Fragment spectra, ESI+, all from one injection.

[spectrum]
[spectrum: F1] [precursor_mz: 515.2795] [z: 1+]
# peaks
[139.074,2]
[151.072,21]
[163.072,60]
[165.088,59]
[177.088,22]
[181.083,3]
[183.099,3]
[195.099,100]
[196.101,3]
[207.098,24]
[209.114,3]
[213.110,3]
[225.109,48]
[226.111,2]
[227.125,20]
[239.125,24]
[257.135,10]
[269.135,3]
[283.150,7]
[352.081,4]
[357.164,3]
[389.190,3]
Unknown. Retention time: 3.6 min.

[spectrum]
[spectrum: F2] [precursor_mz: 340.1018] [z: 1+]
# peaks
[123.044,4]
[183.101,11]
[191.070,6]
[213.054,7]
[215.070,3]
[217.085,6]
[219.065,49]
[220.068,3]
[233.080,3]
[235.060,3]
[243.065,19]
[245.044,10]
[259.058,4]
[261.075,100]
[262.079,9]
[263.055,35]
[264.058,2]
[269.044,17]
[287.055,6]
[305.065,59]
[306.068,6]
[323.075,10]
The ion is C15H18NO8+. (p = 1.00). Retention time: 3.6 min.
Fragment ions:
- 183.101 C10H15O3+ (C5H3NO5 lost)
- 191.070 C11H11O3+ (C4H7NO5 lost)
- 213.054 C13H9O3+ (C2H9NO5 lost)
- 217.085 C13H13O3+ (C2H5NO5 lost)
- 219.065 C12H11O4+ (C3H7NO4 lost)
- 243.065 C14H11O4+ (CH7NO4 lost)
- 245.044 C13H9O5+ (C2H9NO3 lost)
- 261.075 C14H13O5+ (CH5NO3 lost)
- 263.055 C13H11O6+ (C2H7NO2 lost)
- 269.044 C15H9O5+ (H9NO3 lost)
- 287.055 C15H11O6+ (2 H2O + NH3 lost)
- 305.065 C15H13O7+ (H2O + NH3 lost)
- 323.075 C15H15O8+ (NH3 lost)

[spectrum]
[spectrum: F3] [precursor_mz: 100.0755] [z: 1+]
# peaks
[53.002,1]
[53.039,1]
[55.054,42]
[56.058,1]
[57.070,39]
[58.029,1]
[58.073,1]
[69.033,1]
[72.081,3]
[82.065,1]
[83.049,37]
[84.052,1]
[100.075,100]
The ion is C5H10NO+. (p = 1.00). Retention time: 3.6 min.
Fragment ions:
- 55.054 C4H7+ (CH3NO lost)
- 57.070 C4H9+ (HNCO lost)
- 72.081 C4H10N+ (CO lost)
- 83.049 C5H7O+ (NH3 lost)
- 100.075 precursor

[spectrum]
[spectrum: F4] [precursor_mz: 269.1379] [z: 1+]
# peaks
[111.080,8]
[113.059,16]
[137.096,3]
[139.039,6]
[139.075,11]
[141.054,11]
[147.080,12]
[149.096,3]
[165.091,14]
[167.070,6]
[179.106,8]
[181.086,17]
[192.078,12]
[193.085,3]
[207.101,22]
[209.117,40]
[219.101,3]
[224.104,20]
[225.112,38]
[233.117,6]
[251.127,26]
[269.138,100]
The ion is C14H21O5+. (p = 1.00). Retention time: 3.6 min.
Fragment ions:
- 111.080 C7H11O+ (C7H10O4 lost)
- 113.059 C6H9O2+ (C8H12O3 lost)
- 137.096 C9H13O+ (C5H8O4 lost)
- 139.039 C7H7O3+ (C7H14O2 lost)
- 139.075 C8H11O2+ (C6H10O3 lost)
- 141.054 C7H9O3+ (C7H12O2 lost)
- 147.080 C10H11O+ (C4H10O4 lost)
- 149.096 C10H13O+ (C4H8O4 lost)
- 165.091 C10H13O2+ (C4H8O3 lost)
- 167.070 C9H11O3+ (C5H10O2 lost)
- 179.106 C11H15O2+ (C3H6O3 lost)
- 181.086 C10H13O3+ (C4H8O2 lost)
- 192.078 C11H12O3+•
- 193.085 C11H13O3+ (C3H8O2 lost)
- 207.101 C12H15O3+ (C2H6O2 lost)
- 209.117 C12H17O3+ (C2H4O2 lost)
- 219.101 C13H15O3+ (CH6O2 lost)
- 224.104 C12H16O4+•
- 225.112 C12H17O4+ (C2H4O lost)
- 233.117 C14H17O3+ (2 H2O lost)
- 251.127 C14H19O4+ (H2O lost)
- 269.138 precursor

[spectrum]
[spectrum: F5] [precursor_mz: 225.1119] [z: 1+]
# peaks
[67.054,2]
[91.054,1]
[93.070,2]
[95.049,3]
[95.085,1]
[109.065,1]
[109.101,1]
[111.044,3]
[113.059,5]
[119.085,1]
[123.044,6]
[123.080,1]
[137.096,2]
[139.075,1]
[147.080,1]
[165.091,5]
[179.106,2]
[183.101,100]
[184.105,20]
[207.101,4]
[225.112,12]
The ion is C12H17O4+. (p = 1.00). Retention time: 3.7 min.
Fragment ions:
- 113.059 C6H9O2+ (C6H8O2 lost)
- 123.044 C7H7O2+ (C5H10O2 lost)
- 165.091 C10H13O2+ (C2H4O2 lost)
- 183.101 C10H15O3+ (C2H2O lost)
- 225.112 precursor

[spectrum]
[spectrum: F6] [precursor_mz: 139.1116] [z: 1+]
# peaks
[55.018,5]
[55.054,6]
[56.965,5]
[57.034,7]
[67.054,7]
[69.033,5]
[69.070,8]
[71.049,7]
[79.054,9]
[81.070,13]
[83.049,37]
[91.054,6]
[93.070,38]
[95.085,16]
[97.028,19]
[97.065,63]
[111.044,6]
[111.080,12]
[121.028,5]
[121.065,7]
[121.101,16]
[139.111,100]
The ion is C9H15O+. (p = 1.00). Retention time: 3.7 min.
Fragment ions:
- 55.018 C3H3O+ (C6H12 lost)
- 55.054 C4H7+ (C5H8O lost)
- 57.034 C3H5O+ (C6H10 lost)
- 67.054 C5H7+ (C4H8O lost)
- 69.033 C4H5O+ (C5H10 lost)
- 69.070 C5H9+ (C4H6O lost)
- 71.049 C4H7O+ (C5H8 lost)
- 79.054 C6H7+ (C3H8O lost)
- 81.070 C6H9+ (C3H6O lost)
- 83.049 C5H7O+ (C4H8 lost)
- 91.054 C7H7+ (C2H8O lost)
- 93.070 C7H9+ (C2H6O lost)
- 95.085 C7H11+ (C2H4O lost)
- 97.065 C6H9O+ (C3H6 lost)
- 111.080 C7H11O+ (C2H4 lost)
- 121.101 C9H13+ (H2O lost)
- 139.111 precursor

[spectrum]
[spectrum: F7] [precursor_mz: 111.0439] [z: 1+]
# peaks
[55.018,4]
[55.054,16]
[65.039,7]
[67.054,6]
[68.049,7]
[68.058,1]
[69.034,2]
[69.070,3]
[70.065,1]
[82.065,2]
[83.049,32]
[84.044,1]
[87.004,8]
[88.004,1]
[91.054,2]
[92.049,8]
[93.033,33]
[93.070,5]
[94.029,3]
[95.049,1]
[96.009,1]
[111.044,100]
Likely formula C6H6O2 ([M+H]+, ion C6H7O2+). (p = 0.92). Retention time: 3.7 min.
Structure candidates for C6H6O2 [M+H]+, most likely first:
- cyclohex-3-ene-1,2-dione, O=C1C=CCCC1=O 0.04
- 2-methylidenecyclopentane-1,3-dione, C=C1C(=O)CCC1=O 0.03
- 2-ethenyl-2H-furan-5-one, C=CC1C=CC(=O)O1 0.03
- none of these 0.90
Fragment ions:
- 55.018 C3H3O+ (C3H4O lost)
- 55.054 C4H7+ (C2O2 lost)
- 65.039 C5H5+ (CH2O2 lost)
- 67.054 C5H7+ (CO2 lost)
- 69.034 C4H5O+ (C2H2O lost)
- 83.049 C5H7O+ (CO lost)
- 93.033 C6H5O+ (H2O lost)
- 111.044 precursor

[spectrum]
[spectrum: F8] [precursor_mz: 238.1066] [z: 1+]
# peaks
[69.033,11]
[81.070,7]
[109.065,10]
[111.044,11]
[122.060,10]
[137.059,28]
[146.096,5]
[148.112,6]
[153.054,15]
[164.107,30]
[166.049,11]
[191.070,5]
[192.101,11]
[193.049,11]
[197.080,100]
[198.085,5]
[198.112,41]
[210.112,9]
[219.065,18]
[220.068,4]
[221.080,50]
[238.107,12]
The ion is C12H16NO4+. (p = 0.95). Retention time: 3.7 min.
Fragment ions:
- 69.033 C4H5O+ (C8H11NO3 lost)
- 81.070 C6H9+ (C6H7NO4 lost)
- 109.065 C7H9O+ (C5H7NO3 lost)
- 111.044 C6H7O2+ (C6H9NO2 lost)
- 122.060 C7H8NO+ (C5H8O3 lost)
- 137.059 C8H9O2+ (C4H7NO2 lost)
- 146.096 C10H12N+ (C2H4O4 lost)
- 148.112 C10H14N+ (C2H2O4 lost)
- 153.054 C8H9O3+ (C4H7NO lost)
- 164.107 C10H14NO+ (C2H2O3 lost)
- 166.049 C8H8NO3+ (C4H8O lost)
- 191.070 C11H11O3+ (CH5NO lost)
- 192.101 C11H14NO2+ (CH2O2 lost)
- 193.049 C10H9O4+ (C2H7N lost)
- 197.080 C10H13O4+ (C2H3N lost)
- 210.112 C11H16NO3+ (CO lost)
- 221.080 C12H13O4+ (NH3 lost)
- 238.107 precursor

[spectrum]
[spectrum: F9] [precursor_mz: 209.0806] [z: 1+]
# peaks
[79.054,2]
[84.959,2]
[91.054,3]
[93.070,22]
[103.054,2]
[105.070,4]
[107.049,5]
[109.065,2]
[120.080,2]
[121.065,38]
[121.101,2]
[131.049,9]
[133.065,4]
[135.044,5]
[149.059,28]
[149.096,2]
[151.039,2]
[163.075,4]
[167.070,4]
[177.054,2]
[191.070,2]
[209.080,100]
The ion is C11H13O4+. (p = 1.00). Retention time: 3.7 min.
Fragment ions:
- 79.054 C6H7+ (C5H6O4 lost)
- 91.054 C7H7+ (C4H6O4 lost)
- 93.070 C7H9+ (C4H4O4 lost)
- 103.054 C8H7+ (C3H6O4 lost)
- 105.070 C8H9+ (C3H4O4 lost)
- 107.049 C7H7O+ (C4H6O3 lost)
- 109.065 C7H9O+ (C4H4O3 lost)
- 121.065 C8H9O+ (C3H4O3 lost)
- 121.101 C9H13+ (C2O4 lost)
- 131.049 C9H7O+ (C2H6O3 lost)
- 133.065 C9H9O+ (C2H4O3 lost)
- 135.044 C8H7O2+ (C3H6O2 lost)
- 149.059 C9H9O2+ (C2H4O2 lost)
- 151.039 C8H7O3+ (C3H6O lost)
- 163.075 C10H11O2+ (CH2O2 lost)
- 167.070 C9H11O3+ (C2H2O lost)
- 177.054 C10H9O3+ (CH4O lost)
- 191.070 C11H11O3+ (H2O lost)
- 209.080 precursor

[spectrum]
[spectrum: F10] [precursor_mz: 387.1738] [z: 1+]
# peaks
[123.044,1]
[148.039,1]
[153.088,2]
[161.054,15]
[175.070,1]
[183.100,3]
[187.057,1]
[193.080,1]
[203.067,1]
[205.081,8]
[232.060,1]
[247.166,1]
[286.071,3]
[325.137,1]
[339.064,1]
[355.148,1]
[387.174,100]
Not annotated. Retention time: 3.7 min.

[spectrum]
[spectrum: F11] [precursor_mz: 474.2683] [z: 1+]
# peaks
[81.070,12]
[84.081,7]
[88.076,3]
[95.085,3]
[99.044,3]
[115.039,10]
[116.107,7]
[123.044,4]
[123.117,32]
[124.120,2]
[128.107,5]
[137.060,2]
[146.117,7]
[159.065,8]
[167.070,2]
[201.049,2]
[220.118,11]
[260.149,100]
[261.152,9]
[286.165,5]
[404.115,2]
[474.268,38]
Likely formula C23H39NO9 ([M+H]+, ion C23H40NO9+). Class: Carboxylic acids and derivatives. (p = 0.93). Retention time: 3.7 min.
Structure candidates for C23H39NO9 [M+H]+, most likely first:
- COC(=O)CCC(=O)OCCOCCN1C(C)(C)CC(OC(=O)CCC(=O)OC)CC1(C)C (in silico) 0.22
- none of these 0.78
Fragment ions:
- 81.070 C6H9+
- 84.081 C5H10N+
- 115.039 C5H7O3+
- 116.107 C6H14NO+
- 123.044 C7H7O2+
- 123.117 C9H15+
- 128.107 C7H14NO+
- 146.117 C7H16NO2+
- 159.065 C7H11O4+
- 220.118 C9H18NO5+
- 260.149 C12H22NO5+
- 286.165 C14H24NO5+ (C9H16O4 lost)
- 474.268 precursor

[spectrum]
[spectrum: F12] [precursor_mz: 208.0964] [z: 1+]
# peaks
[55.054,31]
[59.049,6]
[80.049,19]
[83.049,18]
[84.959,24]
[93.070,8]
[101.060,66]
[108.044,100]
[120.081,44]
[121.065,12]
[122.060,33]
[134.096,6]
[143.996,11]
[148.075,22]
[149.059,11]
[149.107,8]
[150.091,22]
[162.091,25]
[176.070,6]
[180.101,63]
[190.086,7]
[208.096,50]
The ion is C11H14NO3+. (p = 0.99). Retention time: 3.7 min.
Fragment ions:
- 55.054 C4H7+ (C7H7NO3 lost)
- 59.049 C3H7O+ (C8H7NO2 lost)
- 80.049 C5H6N+ (C6H8O3 lost)
- 83.049 C5H7O+ (C6H7NO2 lost)
- 93.070 C7H9+ (C4H5NO3 lost)
- 101.060 C5H9O2+ (C6H5NO lost)
- 108.044 C6H6NO+ (C5H8O2 lost)
- 120.081 C8H10N+ (C3H4O3 lost)
- 121.065 C8H9O+ (C3H5NO2 lost)
- 122.060 C7H8NO+ (C4H6O2 lost)
- 134.096 C9H12N+ (C2H2O3 lost)
- 148.075 C9H10NO+ (C2H4O2 lost)
- 149.059 C9H9O2+ (C2H5NO lost)
- 150.091 C9H12NO+ (C2H2O2 lost)
- 162.091 C10H12NO+ (CH2O2 lost)
- 176.070 C10H10NO2+ (CH4O lost)
- 180.101 C10H14NO2+ (CO lost)
- 190.086 C11H12NO2+ (H2O lost)
- 208.096 precursor

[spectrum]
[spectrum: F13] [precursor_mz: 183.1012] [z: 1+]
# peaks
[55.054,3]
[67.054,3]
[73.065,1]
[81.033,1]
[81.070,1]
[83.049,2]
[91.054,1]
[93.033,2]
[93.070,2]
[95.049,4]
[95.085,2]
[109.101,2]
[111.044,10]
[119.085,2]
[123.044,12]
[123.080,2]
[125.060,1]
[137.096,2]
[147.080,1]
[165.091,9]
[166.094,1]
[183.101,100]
The ion is C10H15O3+. (p = 1.00). Retention time: 3.8 min.
Fragment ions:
- 55.054 C4H7+ (C6H8O3 lost)
- 67.054 C5H7+ (C5H8O3 lost)
- 73.065 C4H9O+ (C6H6O2 lost)
- 81.033 C5H5O+ (C5H10O2 lost)
- 81.070 C6H9+ (C4H6O3 lost)
- 83.049 C5H7O+ (C5H8O2 lost)
- 91.054 C7H7+ (C3H8O3 lost)
- 93.033 C6H5O+ (C4H10O2 lost)
- 93.070 C7H9+ (C3H6O3 lost)
- 95.049 C6H7O+ (C4H8O2 lost)
- 95.085 C7H11+ (C3H4O3 lost)
- 109.101 C8H13+ (C2H2O3 lost)
- 111.044 C6H7O2+ (C4H8O lost)
- 119.085 C9H11+ (CH2O2 + H2O lost)
- 123.044 C7H7O2+ (C3H8O lost)
- 123.080 C8H11O+ (C2H4O2 lost)
- 125.060 C7H9O2+ (C3H6O lost)
- 137.096 C9H13O+ (CH2O2 lost)
- 147.080 C10H11O+ (2 H2O lost)
- 165.091 C10H13O2+ (H2O lost)
- 183.101 precursor

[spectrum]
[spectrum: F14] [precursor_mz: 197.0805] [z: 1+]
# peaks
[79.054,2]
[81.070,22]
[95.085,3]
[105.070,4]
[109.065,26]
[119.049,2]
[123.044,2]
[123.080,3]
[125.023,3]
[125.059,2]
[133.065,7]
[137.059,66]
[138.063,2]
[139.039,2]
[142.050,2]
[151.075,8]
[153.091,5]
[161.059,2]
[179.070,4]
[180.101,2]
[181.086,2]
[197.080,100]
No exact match. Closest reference: Terrein, CCCC1CC(=O)C(=O)C1=O ([M+H]+ 155.0703), shifted by +42.0106 (+C2H2O). 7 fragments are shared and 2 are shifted. So [M+H]+ of C10H12O4. Probably an acetyl group added; the site is not known. The link is tentative. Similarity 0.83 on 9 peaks. Retention time: 3.8 min.
Fragment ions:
- 79.054 C6H7+ (C4H6O4 lost)
- 81.070 C6H9+ (C4H4O4 lost)
- 109.065 C7H9O+ (C3H4O3 lost)
- 119.049 C8H7O+ (C2H6O3 lost)
- 123.080 C8H11O+ (C2H2O3 lost)
- 133.065 C9H9O+ (CH2O2 + H2O lost)
- 137.059 C8H9O2+ (C2H4O2 lost)
- 151.075 C9H11O2+ (CH2O2 lost)
- 161.059 C10H9O2+ (2 H2O lost)
- 179.070 C10H11O3+ (H2O lost)
- 197.080 precursor

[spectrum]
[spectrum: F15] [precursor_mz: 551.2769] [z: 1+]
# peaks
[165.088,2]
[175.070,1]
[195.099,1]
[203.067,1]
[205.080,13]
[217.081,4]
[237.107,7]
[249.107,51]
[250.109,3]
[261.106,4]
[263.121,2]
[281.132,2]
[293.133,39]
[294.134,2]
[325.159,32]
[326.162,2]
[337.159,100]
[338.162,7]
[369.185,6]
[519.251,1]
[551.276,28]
No confident match or formula. Retention time: 3.8 min.

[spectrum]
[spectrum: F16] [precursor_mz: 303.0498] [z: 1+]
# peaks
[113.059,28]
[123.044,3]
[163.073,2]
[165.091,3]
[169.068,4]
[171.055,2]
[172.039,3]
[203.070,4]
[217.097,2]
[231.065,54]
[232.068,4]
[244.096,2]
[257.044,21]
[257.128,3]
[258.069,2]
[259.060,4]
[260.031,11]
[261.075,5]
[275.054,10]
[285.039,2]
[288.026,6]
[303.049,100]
The ion is C15H11O7+. (p = 1.00). Retention time: 3.8 min.
Fragment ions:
- 123.044 C7H7O2+ (C8H4O5 lost)
- 203.070 C12H11O3+ (C3O4 lost)
- 231.065 C13H11O4+ (C2O3 lost)
- 257.044 C14H9O5+ (CH2O2 lost)
- 259.060 C14H11O5+ (CO2 lost)
- 260.031 C13H8O6+•
- 275.054 C14H11O6+ (CO lost)
- 285.039 C15H9O6+ (H2O lost)
- 288.026 C14H8O7+•
- 303.049 precursor

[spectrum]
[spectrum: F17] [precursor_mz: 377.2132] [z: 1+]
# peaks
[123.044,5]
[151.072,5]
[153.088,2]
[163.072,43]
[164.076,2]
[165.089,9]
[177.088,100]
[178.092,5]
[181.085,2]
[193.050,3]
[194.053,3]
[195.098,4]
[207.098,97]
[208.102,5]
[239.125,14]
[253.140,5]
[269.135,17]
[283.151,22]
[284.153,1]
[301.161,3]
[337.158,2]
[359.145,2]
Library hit: COCN(COC)c1nc(N(CO)COC)nc(N(COC)COC)n1; C14H28N6O6; [M+H]+. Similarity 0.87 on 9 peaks. Retention time: 3.8 min.
Fragment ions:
- 163.072 C6H7N6+
- 177.088 C7H9N6+
- 207.098 C8H11N6O+ (C6H18O5 lost)
- 283.151 C11H19N6O3+ (C3H10O3 lost)
- 301.161 C11H21N6O4+ (C3H8O2 lost)

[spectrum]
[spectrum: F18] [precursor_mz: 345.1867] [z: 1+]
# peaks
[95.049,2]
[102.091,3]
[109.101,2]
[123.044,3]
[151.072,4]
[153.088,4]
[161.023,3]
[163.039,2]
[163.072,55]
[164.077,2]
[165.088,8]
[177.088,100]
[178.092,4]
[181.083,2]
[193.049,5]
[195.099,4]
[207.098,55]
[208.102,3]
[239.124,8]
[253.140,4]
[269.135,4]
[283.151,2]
No confident match or formula. Retention time: 3.8 min.

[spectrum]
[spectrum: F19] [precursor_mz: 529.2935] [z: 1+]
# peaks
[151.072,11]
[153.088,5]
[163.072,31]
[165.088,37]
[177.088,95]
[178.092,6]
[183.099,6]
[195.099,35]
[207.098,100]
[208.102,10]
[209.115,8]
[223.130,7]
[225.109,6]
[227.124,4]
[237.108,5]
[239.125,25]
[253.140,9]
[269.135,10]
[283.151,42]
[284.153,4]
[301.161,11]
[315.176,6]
No confident match or formula. Retention time: 3.8 min.

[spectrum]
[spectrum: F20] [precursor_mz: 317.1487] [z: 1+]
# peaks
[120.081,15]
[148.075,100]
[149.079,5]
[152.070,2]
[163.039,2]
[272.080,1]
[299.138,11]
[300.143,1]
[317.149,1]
Best ion formula, uncertain: C17H21N2O4+. (p = 0.81). Retention time: 3.9 min.
Fragment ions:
- 120.081 C8H10N+ (C9H11NO4 lost)
- 148.075 C9H10NO+ (C8H11NO3 lost)
- 299.138 C17H19N2O3+ (H2O lost)
- 317.149 precursor

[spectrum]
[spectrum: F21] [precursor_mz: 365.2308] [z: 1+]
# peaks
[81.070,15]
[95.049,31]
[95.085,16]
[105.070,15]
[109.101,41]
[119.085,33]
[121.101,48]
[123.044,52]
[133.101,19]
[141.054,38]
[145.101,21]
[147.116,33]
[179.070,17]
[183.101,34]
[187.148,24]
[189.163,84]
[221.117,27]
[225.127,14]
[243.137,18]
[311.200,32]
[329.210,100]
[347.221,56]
The ion is C21H33O5+. (p = 1.00). Retention time: 3.9 min.
Fragment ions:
- 81.070 C6H9+
- 95.049 C6H7O+
- 95.085 C7H11+
- 105.070 C8H9+
- 109.101 C8H13+
- 119.085 C9H11+
- 121.101 C9H13+
- 123.044 C7H7O2+
- 133.101 C10H13+
- 141.054 C7H9O3+
- 145.101 C11H13+
- 147.116 C11H15+
- 179.070 C10H11O3+ (C11H22O2 lost)
- 183.101 C10H15O3+ (C11H18O2 lost)
- 187.148 C14H19+ (C7H14O5 lost)
- 189.163 C14H21+ (C7H12O5 lost)
- 221.117 C13H17O3+ (C8H16O2 lost)
- 311.200 C21H27O2+ (3 H2O lost)
- 329.210 C21H29O3+ (2 H2O lost)
- 347.221 C21H31O4+ (H2O lost)

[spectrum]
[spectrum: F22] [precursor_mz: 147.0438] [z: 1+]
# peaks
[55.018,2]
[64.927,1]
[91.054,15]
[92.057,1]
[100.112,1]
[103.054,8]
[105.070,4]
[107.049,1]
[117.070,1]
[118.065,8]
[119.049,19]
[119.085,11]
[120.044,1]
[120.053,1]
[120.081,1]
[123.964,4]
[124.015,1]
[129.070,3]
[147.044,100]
The ion is C9H7O2+. (p = 1.00). Retention time: 3.9 min.
Fragment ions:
- 55.018 C3H3O+ (C6H4O lost)
- 91.054 C7H7+ (C2O2 lost)
- 103.054 C8H7+ (CO2 lost)
- 119.049 C8H7O+ (CO lost)
- 147.044 precursor

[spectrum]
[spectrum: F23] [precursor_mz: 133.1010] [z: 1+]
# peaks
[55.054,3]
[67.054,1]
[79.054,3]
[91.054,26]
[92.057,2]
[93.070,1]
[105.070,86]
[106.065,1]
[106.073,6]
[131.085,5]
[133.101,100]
The ion is C10H13+. (p = 1.00). Retention time: 3.9 min.
Fragment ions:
- 91.054 C7H7+ (C3H6 lost)
- 105.070 C8H9+ (C2H4 lost)
- 133.101 precursor

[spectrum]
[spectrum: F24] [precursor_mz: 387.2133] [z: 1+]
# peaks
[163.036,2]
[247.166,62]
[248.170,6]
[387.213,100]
Likely formula C21H32O5 ([M+Na]+, ion C21H32NaO5+). (p = 0.98). Retention time: 3.9 min.
Structure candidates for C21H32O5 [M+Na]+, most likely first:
- Talarolutin B, CC1CC(=O)C2=C(O1)OC1(C)CCC3C(C)(C)C(O)CC(O)C3(C)C1C2 0.22
- Tricycloalternarene 6a, CC(CCC(O)C(C)(C)O)C1=CCC2(C)OC3=C(CC12)C(=O)CCC3O 0.11
- Tricycloalternarene E, CC(CO)CCCC(C)C1=CCC2(C)OC3=C(CC12O)C(=O)C(O)CC3 0.11
- Tricycloalternarene 6b, CC(CCC(O)C(C)(C)O)C1=CCC2(C)OC3=C(CC12)C(=O)C(O)CC3 0.08
- none of these 0.48
Fragment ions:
- 247.166 C14H24NaO2+ (C7H8O3 lost)
- 387.213 precursor

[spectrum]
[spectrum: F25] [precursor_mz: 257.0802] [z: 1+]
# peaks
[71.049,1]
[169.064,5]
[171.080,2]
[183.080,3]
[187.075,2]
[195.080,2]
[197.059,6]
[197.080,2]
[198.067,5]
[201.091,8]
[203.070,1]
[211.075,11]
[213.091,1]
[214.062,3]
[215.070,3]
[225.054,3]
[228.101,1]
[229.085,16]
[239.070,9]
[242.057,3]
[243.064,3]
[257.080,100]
The ion is C15H13O4+. (p = 1.00). Retention time: 3.9 min.
Fragment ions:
- 71.049 C4H7O+ (C11H6O3 lost)
- 169.064 C12H9O+ (C3H4O3 lost)
- 171.080 C12H11O+ (C3H2O3 lost)
- 183.080 C13H11O+ (C2H2O3 lost)
- 187.075 C12H11O2+ (C3H2O2 lost)
- 195.080 C14H11O+ (CH2O3 lost)
- 197.059 C13H9O2+ (C2H4O2 lost)
- 198.067 C13H10O2+•
- 201.091 C13H13O2+ (C2O2 lost)
- 203.070 C12H11O3+ (C3H2O lost)
- 211.075 C14H11O2+ (CH2O2 lost)
- 213.091 C14H13O2+ (CO2 lost)
- 214.062 C13H10O3+•
- 215.070 C13H11O3+ (C2H2O lost)
- 225.054 C14H9O3+ (CH4O lost)
- 229.085 C14H13O3+ (CO lost)
- 239.070 C15H11O3+ (H2O lost)
- 242.057 C14H10O4+•
- 243.064 C14H11O4+ (CH2 lost)
- 257.080 precursor

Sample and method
Organism or sample type: Alternaria
Acquired on: Q Exactive
Study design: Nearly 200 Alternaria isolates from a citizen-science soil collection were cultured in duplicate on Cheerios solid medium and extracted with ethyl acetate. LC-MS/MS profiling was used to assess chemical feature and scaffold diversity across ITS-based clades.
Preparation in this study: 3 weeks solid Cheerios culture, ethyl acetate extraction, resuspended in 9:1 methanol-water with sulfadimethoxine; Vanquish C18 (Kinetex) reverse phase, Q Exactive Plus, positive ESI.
Material: fungal culture extract
Time: 3 weeks
Extract: ethyl acetate
Method: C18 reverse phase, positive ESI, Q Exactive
Data set: Chemical and Genetic Fungal Diversity
Accession: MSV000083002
